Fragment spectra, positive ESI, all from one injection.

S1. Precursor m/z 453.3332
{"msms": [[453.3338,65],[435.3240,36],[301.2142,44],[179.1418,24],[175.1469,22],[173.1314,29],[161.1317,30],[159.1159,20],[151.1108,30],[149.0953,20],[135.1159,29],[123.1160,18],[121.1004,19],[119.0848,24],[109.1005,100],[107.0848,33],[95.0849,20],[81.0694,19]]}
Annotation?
Ion formula C30H45O3+; adduct and structure open. tR 3.0 min.
Assigned peaks: 453.3338 = precursor; 435.3240 = C30H43O2+ (loss of H2O); 301.2142 = C20H29O2+ (loss of C10H16O); 179.1418 = C12H19O+; 175.1469 = C13H19+; 173.1314 = C13H17+; 161.1317 = C12H17+; 159.1159 = C12H15+; 151.1108 = C10H15O+; 149.0953 = C10H13O+; 135.1159 = C10H15+; 123.1160 = C9H15+; 121.1004 = C9H13+; 119.0848 = C9H11+; 109.1005 = C8H13+; 107.0848 = C8H11+; 95.0849 = C7H11+; 81.0694 = C6H9+

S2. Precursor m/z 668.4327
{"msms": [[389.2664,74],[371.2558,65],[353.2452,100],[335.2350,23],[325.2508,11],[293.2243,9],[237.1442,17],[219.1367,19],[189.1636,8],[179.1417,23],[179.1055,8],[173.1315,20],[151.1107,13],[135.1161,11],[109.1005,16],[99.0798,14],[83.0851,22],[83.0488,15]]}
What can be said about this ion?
Likely formula C36H58O10 ([M+NH4]+, ion C36H62NO10+). Class: Steroids and steroid derivatives. tR 3.0 min.
Assigned peaks: 389.2664 = C24H37O4+; 371.2558 = C24H35O3+; 353.2452 = C24H33O2+; 335.2350 = C24H31O+; 325.2508 = C23H33O+; 293.2243 = C22H29+; 219.1367 = C14H19O2+; 179.1417 = C12H19O+; 179.1055 = C11H15O2+; 173.1315 = C13H17+; 151.1107 = C10H15O+; 135.1161 = C10H15+; 109.1005 = C8H13+; 99.0798 = C6H11O+; 83.0851 = C6H11+; 83.0488 = C5H7O+

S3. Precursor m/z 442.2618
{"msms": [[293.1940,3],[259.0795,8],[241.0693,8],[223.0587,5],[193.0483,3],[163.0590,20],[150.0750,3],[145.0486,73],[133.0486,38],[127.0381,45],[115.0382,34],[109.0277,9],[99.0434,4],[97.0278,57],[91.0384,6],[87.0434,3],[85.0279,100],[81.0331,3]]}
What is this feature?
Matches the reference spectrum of 2-octoxy-6-[[(2S,3R,4S,5R)-3,4,5-trihydroxyoxan-2-yl]oxymethyl]oxane-3,4,5-triol. Formula C19H36O10, ion [M+NH4]+, structure OC1C(OCC2OC(OCCCCCCCC)C(O)C(O)C2O)OCC(O)C1O. Stereochemistry is not determined. tR 3.0 min.
Assigned peaks: 293.1940 = C14H29O6+ (loss of C5H11NO4); 241.0693 = C11H13O6+; 223.0587 = C11H11O5+; 193.0483 = C10H9O4+; 163.0590 = C6H11O5+; 150.0750 = C5H12NO4+; 145.0486 = C6H9O4+; 133.0486 = C5H9O4+; 127.0381 = C6H7O3+; 115.0382 = C5H7O3+; 109.0277 = C6H5O2+; 99.0434 = C5H7O2+; 97.0278 = C5H5O2+; 91.0384 = C3H7O3+; 87.0434 = C4H7O2+; 85.0279 = C4H5O2+

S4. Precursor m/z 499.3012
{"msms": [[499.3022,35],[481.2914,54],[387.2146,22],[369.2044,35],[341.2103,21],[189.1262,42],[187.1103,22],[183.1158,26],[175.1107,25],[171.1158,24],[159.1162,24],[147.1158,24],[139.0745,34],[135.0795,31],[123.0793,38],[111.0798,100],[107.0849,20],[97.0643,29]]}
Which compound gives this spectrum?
Ion formula C30H43O6+; adduct and structure open. Class: Steroids and steroid derivatives. tR 3.1 min.
Assigned peaks: 499.3022 = precursor; 481.2914 = C30H41O5+ (loss of H2O); 387.2146 = C23H31O5+ (loss of C7H12O); 369.2044 = C23H29O4+ (loss of C7H14O2); 189.1262 = C13H17O+; 187.1103 = C13H15O+; 183.1158 = C14H15+; 175.1107 = C12H15O+; 171.1158 = C13H15+; 159.1162 = C12H15+; 147.1158 = C11H15+; 139.0745 = C8H11O2+; 135.0795 = C9H11O+; 123.0793 = C8H11O+; 111.0798 = C7H11O+; 107.0849 = C8H11+; 97.0643 = C6H9O+

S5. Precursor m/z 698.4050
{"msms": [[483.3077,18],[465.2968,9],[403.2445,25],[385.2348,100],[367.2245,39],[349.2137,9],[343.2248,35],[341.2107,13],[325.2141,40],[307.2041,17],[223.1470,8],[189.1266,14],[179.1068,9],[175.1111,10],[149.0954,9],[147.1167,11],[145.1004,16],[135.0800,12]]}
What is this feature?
Likely formula C36H56O12 ([M+NH4]+, ion C36H60NO12+). tR 3.1 min.
Possible structures for C36H56O12 [M+NH4]+ (probability): CC(C)(O)C=CC(O)C(C)(O)C1C(O)CC2(C)C3CC=C4C(CC(OC5OC(CO)C(O)C(O)C5O)C(=O)C4(C)C)C3(C)C(=O)CC12C (in silico) (0.11); CC1(C)C(=O)C(OC2OC(CO)C(O)C(O)C2O)CC2C1=CCC1C2(C)C(=O)CC2(C)C(C3(C)OC(C(C)(C)O)CC3O)C(O)CC12C (0.06); CC(=CC1CC(C)(O)C2C(CC3(C)C4C(O)C=C5C(CC(OC6OC(CO)C(O)C(O)C6O)C(O)C5(C)C)C4(C)C(=O)CC23C)O1)CO (0.04); other (0.79)
Assigned peaks: 403.2445 = C24H35O5+; 385.2348 = C24H33O4+; 367.2245 = C24H31O3+; 349.2137 = C24H29O2+; 343.2248 = C22H31O3+; 341.2107 = C25H27N+•; 325.2141 = C22H29O2+; 307.2041 = C22H27O+; 223.1470 = C17H19+; 189.1266 = C13H17O+; 175.1111 = C12H15O+; 149.0954 = C10H13O+; 147.1167 = C11H15+; 145.1004 = C11H13+; 135.0800 = C9H11O+

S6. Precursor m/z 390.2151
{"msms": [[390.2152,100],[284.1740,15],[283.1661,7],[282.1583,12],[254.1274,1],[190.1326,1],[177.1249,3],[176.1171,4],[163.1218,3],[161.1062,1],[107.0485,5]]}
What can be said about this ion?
Likely formula C24H27N3O2 ([M+H]+, ion C24H28N3O2+). tR 3.1 min.
Assigned peaks: 390.2152 = precursor; 284.1740 = C17H22N3O+ (loss of C7H6O); 283.1661 = C17H21N3O+•; 282.1583 = C17H20N3O+ (loss of C7H8O); 190.1326 = C11H16N3+; 177.1249 = C10H15N3+•; 176.1171 = C10H14N3+; 163.1218 = C10H15N2+; 107.0485 = C7H7O+

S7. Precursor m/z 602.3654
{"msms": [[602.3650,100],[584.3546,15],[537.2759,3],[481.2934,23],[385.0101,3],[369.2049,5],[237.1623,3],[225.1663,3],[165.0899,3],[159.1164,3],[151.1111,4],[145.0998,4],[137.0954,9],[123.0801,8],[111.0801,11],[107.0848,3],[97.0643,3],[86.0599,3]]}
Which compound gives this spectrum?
Ion formula C34H52NO8+; adduct and structure open. tR 3.1 min.
Assigned peaks: 602.3650 = precursor; 584.3546 = C34H50NO7+ (loss of H2O); 481.2934 = C30H41O5+ (loss of C4H11NO3); 369.2049 = C23H29O4+; 237.1623 = C18H21+; 165.0899 = C10H13O2+; 159.1164 = C12H15+; 151.1111 = C10H15O+; 145.0998 = C11H13+; 137.0954 = C9H13O+; 123.0801 = C8H11O+; 111.0801 = C7H11O+; 107.0848 = C8H11+; 97.0643 = C6H9O+; 86.0599 = C4H8NO+

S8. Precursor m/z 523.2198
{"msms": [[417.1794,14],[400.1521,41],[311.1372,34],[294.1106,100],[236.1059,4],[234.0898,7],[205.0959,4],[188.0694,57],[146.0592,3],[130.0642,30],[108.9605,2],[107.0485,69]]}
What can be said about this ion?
Likely formula C32H30N2O5 ([M+H]+, ion C32H31N2O5+). tR 3.1 min.
Assigned peaks: 417.1794 = C25H25N2O4+ (loss of C7H6O); 400.1521 = C25H22NO4+ (loss of C7H9NO); 311.1372 = C18H19N2O3+; 294.1106 = C18H16NO3+; 236.1059 = C16H14NO+; 234.0898 = C16H12NO+; 205.0959 = C11H13N2O2+; 188.0694 = C11H10NO2+; 130.0642 = C9H8N+; 107.0485 = C7H7O+

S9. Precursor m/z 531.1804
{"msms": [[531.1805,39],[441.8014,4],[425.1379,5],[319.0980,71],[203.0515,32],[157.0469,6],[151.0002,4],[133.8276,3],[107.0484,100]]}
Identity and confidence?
Likely formula C25H32O11 ([M+Na]+, ion C25H32NaO11+). tR 3.2 min.
Assigned peaks: 531.1805 = precursor; 425.1379 = C18H26NaO10+ (loss of C7H6O); 319.0980 = C11H20NaO9+; 203.0515 = C6H12NaO6+; 157.0469 = C5H10NaO4+; 107.0484 = C7H7O+

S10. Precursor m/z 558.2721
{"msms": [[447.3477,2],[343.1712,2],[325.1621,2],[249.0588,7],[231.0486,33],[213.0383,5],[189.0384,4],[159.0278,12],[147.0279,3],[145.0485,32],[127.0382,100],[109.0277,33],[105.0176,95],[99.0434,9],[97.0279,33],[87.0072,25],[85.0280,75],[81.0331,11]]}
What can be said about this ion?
Likely formula C23H40O14 ([M+NH4]+, ion C23H44NO14+). tR 3.2 min.
Assigned peaks: 249.0588 = C9H13O8+; 231.0486 = C9H11O7+; 213.0383 = C9H9O6+; 189.0384 = C7H9O6+; 159.0278 = C6H7O5+; 145.0485 = C6H9O4+; 127.0382 = C6H7O3+; 109.0277 = C6H5O2+; 105.0176 = C3H5O4+; 99.0434 = C5H7O2+; 97.0279 = C5H5O2+; 87.0072 = C3H3O3+; 85.0280 = C4H5O2+; 81.0331 = C5H5O+

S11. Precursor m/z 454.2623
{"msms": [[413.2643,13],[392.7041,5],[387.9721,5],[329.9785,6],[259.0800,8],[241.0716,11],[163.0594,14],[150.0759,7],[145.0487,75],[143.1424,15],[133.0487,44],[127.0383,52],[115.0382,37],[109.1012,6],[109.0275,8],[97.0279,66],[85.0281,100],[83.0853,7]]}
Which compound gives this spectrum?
Likely formula C20H36O10 ([M+NH4]+, ion C20H40NO10+). tR 3.2 min.
Assigned peaks: 163.0594 = C6H11O5+; 150.0759 = C5H12NO4+; 145.0487 = C6H9O4+; 143.1424 = C9H19O+; 133.0487 = C5H9O4+; 127.0383 = C6H7O3+; 115.0382 = C5H7O3+; 109.1012 = C8H13+; 109.0275 = C6H5O2+; 97.0279 = C5H5O2+; 85.0281 = C4H5O2+; 83.0853 = C6H11+

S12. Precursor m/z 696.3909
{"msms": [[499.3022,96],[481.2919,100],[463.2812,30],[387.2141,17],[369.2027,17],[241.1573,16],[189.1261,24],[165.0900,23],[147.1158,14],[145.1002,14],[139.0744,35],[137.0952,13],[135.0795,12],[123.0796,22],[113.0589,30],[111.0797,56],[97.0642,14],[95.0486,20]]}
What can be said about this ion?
Formula C36H54O12, ion [M+NH4]+. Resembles arvenin III (CC(C)(O)C=CC(=O)C(C)(O)C1C(O)CC2(C)C3CC=C4C(CC(OC5OC(CO)C(O)C(O)C5O)C(=O)C4(C)C)C3(C)C(=O)CC12C) but not peak for peak; possibly an isomer. tR 3.2 min.
Assigned peaks: 499.3022 = C30H43O6+ (loss of C6H15NO6); 387.2141 = C23H31O5+; 369.2027 = C23H29O4+; 241.1573 = C17H21O+; 189.1261 = C13H17O+; 147.1158 = C11H15+; 145.1002 = C11H13+; 139.0744 = C8H11O2+; 137.0952 = C9H13O+; 135.0795 = C9H11O+; 123.0796 = C8H11O+; 113.0589 = C6H9O2+; 111.0797 = C7H11O+; 97.0642 = C6H9O+; 95.0486 = C6H7O+

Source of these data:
Source: Cucumis melo
MS platform: Q Exactive
Preparation in this study: Radicles extracted with methanol; C18 UHPLC (Kinetex 50x2 mm) with water/acetonitrile + 0.1% formic acid gradient; Q-Exactive positive-mode data-dependent MS/MS.
Sample: material: seed radicle; treatment: TasA
Dataset: Bacterized roots 3 (missing samples)
